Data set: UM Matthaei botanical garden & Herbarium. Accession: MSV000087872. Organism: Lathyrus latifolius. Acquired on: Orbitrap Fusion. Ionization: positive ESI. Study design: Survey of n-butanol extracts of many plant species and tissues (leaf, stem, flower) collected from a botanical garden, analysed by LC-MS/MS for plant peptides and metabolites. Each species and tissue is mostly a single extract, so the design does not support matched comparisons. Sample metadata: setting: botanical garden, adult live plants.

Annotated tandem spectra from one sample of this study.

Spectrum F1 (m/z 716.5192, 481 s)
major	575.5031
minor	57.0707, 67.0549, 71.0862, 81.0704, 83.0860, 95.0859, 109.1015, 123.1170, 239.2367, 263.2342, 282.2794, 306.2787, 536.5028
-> Level 3: PE 34:2 | C39H74NO8P | [M+H]+.
Peak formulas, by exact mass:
  57.0707: C4H9+
  67.0549: C5H7+
  71.0862: C5H11+
  81.0704: C6H9+
  83.0860: C6H11+
  95.0859: C7H11+
  109.1015: C8H13+
  123.1170: C9H15+
  239.2367: C16H31O+
  282.2794: C18H36NO+
  306.2787: C20H36NO+
  536.5028: C34H66NO3+ loss of C5H9O5P
  575.5031: C37H67O4+ loss of C2H8NO4P

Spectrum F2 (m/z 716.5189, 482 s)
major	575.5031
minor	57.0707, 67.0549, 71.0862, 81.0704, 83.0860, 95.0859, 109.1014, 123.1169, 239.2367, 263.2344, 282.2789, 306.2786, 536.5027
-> [M+H]+ of PE 34:2, C39H74NO8P (rule-based lipid annotation).
Peak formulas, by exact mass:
  57.0707: C4H9+
  67.0549: C5H7+
  71.0862: C5H11+
  81.0704: C6H9+
  83.0860: C6H11+
  95.0859: C7H11+
  109.1014: C8H13+
  123.1169: C9H15+
  239.2367: C16H31O+
  306.2786: C20H36NO+
  536.5027: C34H66NO3+ loss of C5H9O5P
  575.5031: C37H67O4+ loss of C2H8NO4P

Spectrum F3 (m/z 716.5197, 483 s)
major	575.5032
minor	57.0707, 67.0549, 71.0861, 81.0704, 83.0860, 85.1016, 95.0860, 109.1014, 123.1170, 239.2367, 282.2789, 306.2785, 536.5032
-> Lipid: PE 34:2 (C39H74NO8P, [M+H]+). Sum composition; the individual chains are not resolved.
Peak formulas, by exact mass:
  57.0707: C4H9+
  67.0549: C5H7+
  71.0861: C5H11+
  81.0704: C6H9+
  83.0860: C6H11+
  95.0860: C7H11+
  109.1014: C8H13+
  123.1170: C9H15+
  239.2367: C16H31O+
  282.2789: C18H36NO+
  306.2785: C20H36NO+
  536.5032: C34H66NO3+ loss of C5H9O5P
  575.5032: C37H67O4+ loss of C2H8NO4P

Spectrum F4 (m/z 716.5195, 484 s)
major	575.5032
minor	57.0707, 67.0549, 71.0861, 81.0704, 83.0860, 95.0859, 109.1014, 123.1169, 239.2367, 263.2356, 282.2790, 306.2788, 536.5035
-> Lipid: PE 34:2 (C39H74NO8P, [M+H]+).
Peak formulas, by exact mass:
  57.0707: C4H9+
  67.0549: C5H7+
  71.0861: C5H11+
  81.0704: C6H9+
  83.0860: C6H11+
  95.0859: C7H11+
  109.1014: C8H13+
  123.1169: C9H15+
  239.2367: C16H31O+
  306.2788: C20H36NO+
  536.5035: C34H66NO3+ loss of C5H9O5P
  575.5032: C37H67O4+ loss of C2H8NO4P

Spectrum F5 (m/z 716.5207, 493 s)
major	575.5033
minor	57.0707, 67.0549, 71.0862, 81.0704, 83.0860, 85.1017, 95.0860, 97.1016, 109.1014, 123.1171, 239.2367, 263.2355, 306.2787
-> phosphatidylethanolamine; PE 34:2; C39H74NO8P; [M+H]+.
Peak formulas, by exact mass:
  57.0707: C4H9+
  67.0549: C5H7+
  71.0862: C5H11+
  81.0704: C6H9+
  83.0860: C6H11+
  95.0860: C7H11+
  109.1014: C8H13+
  123.1171: C9H15+
  239.2367: C16H31O+
  306.2787: C20H36NO+
  575.5033: C37H67O4+ loss of C2H8NO4P

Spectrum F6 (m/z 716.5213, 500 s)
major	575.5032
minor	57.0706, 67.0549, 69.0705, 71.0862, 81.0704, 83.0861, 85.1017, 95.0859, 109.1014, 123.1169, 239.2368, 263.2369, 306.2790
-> Fragments are those of a phosphatidylethanolamine. Mass fits PE 34:2, C39H74NO8P, as [M+H]+. Only the total of carbons and double bonds is known.
Peak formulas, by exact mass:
  57.0706: C4H9+
  67.0549: C5H7+
  71.0862: C5H11+
  81.0704: C6H9+
  83.0861: C6H11+
  95.0859: C7H11+
  109.1014: C8H13+
  123.1169: C9H15+
  239.2368: C16H31O+
  263.2369: C18H31O+
  306.2790: C20H36NO+
  575.5032: C37H67O4+ loss of C2H8NO4P

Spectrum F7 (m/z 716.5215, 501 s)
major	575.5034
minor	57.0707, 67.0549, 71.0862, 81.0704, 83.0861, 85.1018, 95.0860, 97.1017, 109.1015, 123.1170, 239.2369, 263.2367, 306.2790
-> [M+H]+ of PE 34:2, C39H74NO8P (rule-based lipid annotation).
Peak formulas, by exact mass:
  57.0707: C4H9+
  67.0549: C5H7+
  71.0862: C5H11+
  81.0704: C6H9+
  83.0861: C6H11+
  95.0860: C7H11+
  109.1015: C8H13+
  123.1170: C9H15+
  239.2369: C16H31O+
  575.5034: C37H67O4+ loss of C2H8NO4P

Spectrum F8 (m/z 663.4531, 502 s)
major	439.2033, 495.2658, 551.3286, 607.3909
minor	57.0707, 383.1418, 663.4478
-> [M+H]+ of Tris(2,4-di-tert-butylphenyl)phosphate (C42H63O4P); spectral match. CC(C)(C)c1ccc(OP(=O)(Oc2ccc(C(C)(C)C)cc2C(C)(C)C)Oc2ccc(C(C)(C)C)cc2C(C)(C)C)c(C(C)(C)C)c1.
Peak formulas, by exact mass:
  383.1418: C22H24O4P+
  439.2033: C26H32O4P+
  495.2658: C30H40O4P+ loss of C12H24
  551.3286: C34H48O4P+ loss of C8H16
  607.3909: C38H56O4P+ loss of C4H8
  663.4478: C42H64O4P+ precursor

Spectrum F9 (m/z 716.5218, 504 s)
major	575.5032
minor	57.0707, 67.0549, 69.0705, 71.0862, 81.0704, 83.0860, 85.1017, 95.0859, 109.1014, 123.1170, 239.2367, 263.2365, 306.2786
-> PE 34:2, C39H74NO8P, [M+H]+; phosphatidylethanolamine by its class-specific fragments.
Peak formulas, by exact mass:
  57.0707: C4H9+
  67.0549: C5H7+
  71.0862: C5H11+
  81.0704: C6H9+
  83.0860: C6H11+
  95.0859: C7H11+
  109.1014: C8H13+
  123.1170: C9H15+
  239.2367: C16H31O+
  263.2365: C18H31O+
  575.5032: C37H67O4+ loss of C2H8NO4P

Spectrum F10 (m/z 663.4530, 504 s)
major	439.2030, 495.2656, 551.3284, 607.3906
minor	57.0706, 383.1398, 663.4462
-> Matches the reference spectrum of Tris(2,4-di-tert-butylphenyl)phosphate. Formula C42H63O4P, ion [M+H]+, structure c1(C(C)(C)C)ccc(OP(=O)(Oc2ccc(C(C)(C)C)cc2C(C)(C)C)Oc2ccc(C(C)(C)C)cc2C(C)(C)C)c(C(C)(C)C)c1.
Peak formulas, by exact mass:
  383.1398: C22H24O4P+
  439.2030: C26H32O4P+
  495.2656: C30H40O4P+ loss of C12H24
  551.3284: C34H48O4P+ loss of C8H16
  607.3906: C38H56O4P+ loss of C4H8

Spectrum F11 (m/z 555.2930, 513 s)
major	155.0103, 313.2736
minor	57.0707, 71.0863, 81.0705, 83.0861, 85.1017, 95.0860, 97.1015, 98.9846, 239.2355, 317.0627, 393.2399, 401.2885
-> [M+H-H2O]+ of LPI 16:0, C25H49O12P. Confidence 0.91.
Peak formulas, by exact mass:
  57.0707: C4H9+
  71.0863: C5H11+
  81.0705: C6H9+
  83.0861: C6H11+
  85.1017: C6H13+
  95.0860: C7H11+
  97.1015: C7H13+
  98.9846: H4O4P+
  155.0103: C3H8O5P+
  313.2736: C19H37O3+
  317.0627: C9H18O10P+
  393.2399: C19H38O6P+ loss of C6H10O5

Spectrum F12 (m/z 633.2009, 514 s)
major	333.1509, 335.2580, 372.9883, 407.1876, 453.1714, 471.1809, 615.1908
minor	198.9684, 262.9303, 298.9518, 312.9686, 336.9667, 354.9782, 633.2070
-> Formula only (level 4): C29H35BrF2N6O3, [M+H]+.
Peak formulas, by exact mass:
  198.9684: C4H6BrF2N2+
  453.1714: C23H32BrF2N2+ loss of C6H4N4O3
  615.1908: C29H34BrF2N6O2+ loss of H2O
  633.2070: C29H36BrF2N6O3+ precursor

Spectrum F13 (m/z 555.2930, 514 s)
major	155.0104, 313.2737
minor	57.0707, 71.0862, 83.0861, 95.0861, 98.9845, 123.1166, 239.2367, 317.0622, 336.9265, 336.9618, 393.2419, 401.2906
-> [M+H-H2O]+ of LPI 16:0, C25H49O12P. Confidence 0.91.
Peak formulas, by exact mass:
  57.0707: C4H9+
  71.0862: C5H11+
  83.0861: C6H11+
  95.0861: C7H11+
  98.9845: H4O4P+
  123.1166: C9H15+
  155.0104: C3H8O5P+
  239.2367: C16H31O+
  313.2737: C19H37O3+
  393.2419: C19H38O6P+ loss of C6H10O5
  401.2906: C22H41O6+ loss of C3H7O5P

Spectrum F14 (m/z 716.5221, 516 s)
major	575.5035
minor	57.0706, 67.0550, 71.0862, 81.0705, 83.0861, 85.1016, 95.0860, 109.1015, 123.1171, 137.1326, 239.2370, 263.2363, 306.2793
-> Fragments are those of a phosphatidylethanolamine. Mass fits PE 34:2, C39H74NO8P, as [M+H]+.
Peak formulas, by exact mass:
  57.0706: C4H9+
  67.0550: C5H7+
  71.0862: C5H11+
  81.0705: C6H9+
  95.0860: C7H11+
  109.1015: C8H13+
  123.1171: C9H15+
  239.2370: C16H31O+
  263.2363: C18H31O+
  575.5035: C37H67O4+ loss of C2H8NO4P

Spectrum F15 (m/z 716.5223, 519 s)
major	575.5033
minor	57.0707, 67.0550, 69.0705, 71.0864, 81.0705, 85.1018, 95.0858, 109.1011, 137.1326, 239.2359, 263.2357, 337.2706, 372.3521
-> [M+H]+ of PE 34:2, C39H74NO8P (rule-based lipid annotation).
Peak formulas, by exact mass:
  57.0707: C4H9+
  67.0550: C5H7+
  69.0705: C5H9+
  71.0864: C5H11+
  81.0705: C6H9+
  85.1018: C6H13+
  95.0858: C7H11+
  109.1011: C8H13+
  575.5033: C37H67O4+ loss of C2H8NO4P

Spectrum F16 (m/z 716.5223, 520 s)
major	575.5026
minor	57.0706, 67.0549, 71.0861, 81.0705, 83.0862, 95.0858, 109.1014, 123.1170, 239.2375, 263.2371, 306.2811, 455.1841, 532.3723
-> [M+H]+ of PE 34:2, C39H74NO8P (rule-based lipid annotation). Sum composition; the individual chains are not resolved.
Peak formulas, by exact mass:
  57.0706: C4H9+
  67.0549: C5H7+
  71.0861: C5H11+
  81.0705: C6H9+
  83.0862: C6H11+
  95.0858: C7H11+
  109.1014: C8H13+
  239.2375: C16H31O+
  263.2371: C18H31O+
  575.5026: C37H67O4+ loss of C2H8NO4P
